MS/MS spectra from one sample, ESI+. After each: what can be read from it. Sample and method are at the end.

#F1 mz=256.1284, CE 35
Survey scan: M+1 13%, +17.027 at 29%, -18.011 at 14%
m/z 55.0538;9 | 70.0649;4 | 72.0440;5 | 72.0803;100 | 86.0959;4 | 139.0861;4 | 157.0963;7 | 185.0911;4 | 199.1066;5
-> Composition C11H18N3O4+; not identified further. Likely class: Carboxylic acids and derivatives. Eluted at 3.5 min.

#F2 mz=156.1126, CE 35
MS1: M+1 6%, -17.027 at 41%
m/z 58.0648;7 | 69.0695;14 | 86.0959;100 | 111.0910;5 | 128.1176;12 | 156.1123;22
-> Likely formula C7H13N3O ([M+H]+, ion C7H14N3O+). Eluted at 3.5 min.
Structure candidates for C7H13N3O [M+H]+, most likely first: 2-amino-4-butan-2-yl-1,4-dihydroimidazol-5-one, CCC(C)C1N=C(N)NC1=O (0.12); other (0.88)

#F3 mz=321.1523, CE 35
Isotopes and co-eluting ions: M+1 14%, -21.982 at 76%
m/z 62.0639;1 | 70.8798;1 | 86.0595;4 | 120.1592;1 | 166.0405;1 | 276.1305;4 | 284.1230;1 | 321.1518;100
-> Composition C13H22N4NaO4+; not identified further. This ion alone may not settle the call. Eluted at 3.5 min.

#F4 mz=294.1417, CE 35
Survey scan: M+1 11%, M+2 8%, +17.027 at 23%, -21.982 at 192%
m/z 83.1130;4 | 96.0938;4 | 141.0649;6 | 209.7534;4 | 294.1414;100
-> Likely formula C12H21N3O4 ([M+Na]+, ion C12H21N3NaO4+). Likely class: Carboxylic acids and derivatives. This ion alone may not settle the call. Eluted at 3.5 min.

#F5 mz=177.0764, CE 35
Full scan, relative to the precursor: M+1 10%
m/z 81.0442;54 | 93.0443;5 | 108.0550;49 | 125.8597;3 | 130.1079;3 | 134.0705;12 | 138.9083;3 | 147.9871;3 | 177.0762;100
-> Composition C8H9N4O+; not identified further. Eluted at 3.5 min.

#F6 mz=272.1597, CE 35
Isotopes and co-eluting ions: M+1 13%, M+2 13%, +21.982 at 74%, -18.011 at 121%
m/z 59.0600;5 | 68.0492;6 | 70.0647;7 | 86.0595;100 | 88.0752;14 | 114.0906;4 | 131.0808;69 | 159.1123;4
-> Likely formula C12H21N3O4 ([M+H]+, ion C12H22N3O4+). Likely class: Carboxylic acids and derivatives. Eluted at 3.5 min.

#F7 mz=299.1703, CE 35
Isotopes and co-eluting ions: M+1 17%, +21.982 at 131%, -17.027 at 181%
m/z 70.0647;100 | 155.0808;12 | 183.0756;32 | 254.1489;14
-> Composition C13H23N4O4+; not identified further. Eluted at 3.5 min.

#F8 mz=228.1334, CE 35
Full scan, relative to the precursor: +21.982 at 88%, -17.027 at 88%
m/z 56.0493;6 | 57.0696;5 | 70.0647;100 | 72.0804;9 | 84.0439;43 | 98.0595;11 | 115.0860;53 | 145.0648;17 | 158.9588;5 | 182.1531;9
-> Likely formula C10H17N3O3 ([M+H]+, ion C10H18N3O3+). Likely class: Carboxylic acids and derivatives. Eluted at 3.5 min.
Structure candidates for C10H17N3O3 [M+H]+, most likely first: 1-[2-(propanoylamino)acetyl]pyrrolidine-2-carboxamide, CCC(=O)NCC(=O)N1CCCC1C(N)=O (0.51); other (0.49)

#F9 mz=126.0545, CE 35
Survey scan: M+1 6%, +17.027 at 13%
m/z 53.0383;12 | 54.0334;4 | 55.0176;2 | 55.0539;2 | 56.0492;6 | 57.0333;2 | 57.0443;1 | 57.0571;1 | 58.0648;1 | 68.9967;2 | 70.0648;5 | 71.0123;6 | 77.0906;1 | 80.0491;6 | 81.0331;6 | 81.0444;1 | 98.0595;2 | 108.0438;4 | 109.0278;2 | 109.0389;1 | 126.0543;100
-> Composition C6H8NO2+; not identified further. Eluted at 3.5 min.

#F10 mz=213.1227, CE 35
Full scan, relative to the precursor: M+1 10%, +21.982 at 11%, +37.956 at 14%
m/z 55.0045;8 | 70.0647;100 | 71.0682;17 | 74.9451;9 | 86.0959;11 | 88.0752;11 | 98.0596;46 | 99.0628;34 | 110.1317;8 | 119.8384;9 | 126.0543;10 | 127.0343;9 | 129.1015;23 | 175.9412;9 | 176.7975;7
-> Likely formula C10H16N2O3 ([M+H]+, ion C10H17N2O3+). Likely class: Carboxylic acids and derivatives. Eluted at 3.5 min.
Structure candidates for C10H16N2O3 [M+H]+, most likely first: 2-(morpholine-4-carbonyl)pyrrolidine-1-carbaldehyde, O=CN1CCCC1C(=O)N1CCOCC1 (0.23); Pro-Pro, O=C(O)C1CCCN1C(=O)C1CCCN1 (0.05); other (0.72)

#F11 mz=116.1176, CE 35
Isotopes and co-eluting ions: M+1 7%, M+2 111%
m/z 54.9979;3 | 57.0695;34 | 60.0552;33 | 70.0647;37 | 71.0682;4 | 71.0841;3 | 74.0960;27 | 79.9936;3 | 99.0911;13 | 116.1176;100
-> Likely formula C5H13N3 ([M+H]+, ion C5H14N3+). Likely class: Organonitrogen compounds. Eluted at 3.5 min.
Structure candidates for C5H13N3 [M+H]+, most likely first: 2-butylguanidine, CCCCN=C(N)N (0.22); other (0.78)

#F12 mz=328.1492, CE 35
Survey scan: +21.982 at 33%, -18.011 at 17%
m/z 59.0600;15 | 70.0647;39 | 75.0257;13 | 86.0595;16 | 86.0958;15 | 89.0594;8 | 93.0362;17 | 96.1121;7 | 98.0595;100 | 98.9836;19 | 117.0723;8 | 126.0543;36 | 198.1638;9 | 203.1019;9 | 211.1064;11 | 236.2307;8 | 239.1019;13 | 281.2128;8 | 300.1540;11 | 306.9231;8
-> Likely formula C14H21N3O6 ([M+H]+, ion C14H22N3O6+). Eluted at 3.5 min.
Structure candidates for C14H21N3O6 [M+H]+, most likely first: CC(NC(=O)C1CC(O)CN1C(=O)C1CCCN1C=O)C(=O)O (in silico) (0.22); other (0.78)

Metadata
Organism: Homo sapiens
Instrument: Obitrap ID-X Tribrid
Study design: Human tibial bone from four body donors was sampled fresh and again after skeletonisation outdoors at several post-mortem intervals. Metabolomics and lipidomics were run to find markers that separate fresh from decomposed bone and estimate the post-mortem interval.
Material: tibial bone
Time: 2-10 days (fresh, pre-placement)
Decomposition stage: Fresh
Method: HILIC, positive ESI, metabolomics
Clinical group: deceased body donor
Title: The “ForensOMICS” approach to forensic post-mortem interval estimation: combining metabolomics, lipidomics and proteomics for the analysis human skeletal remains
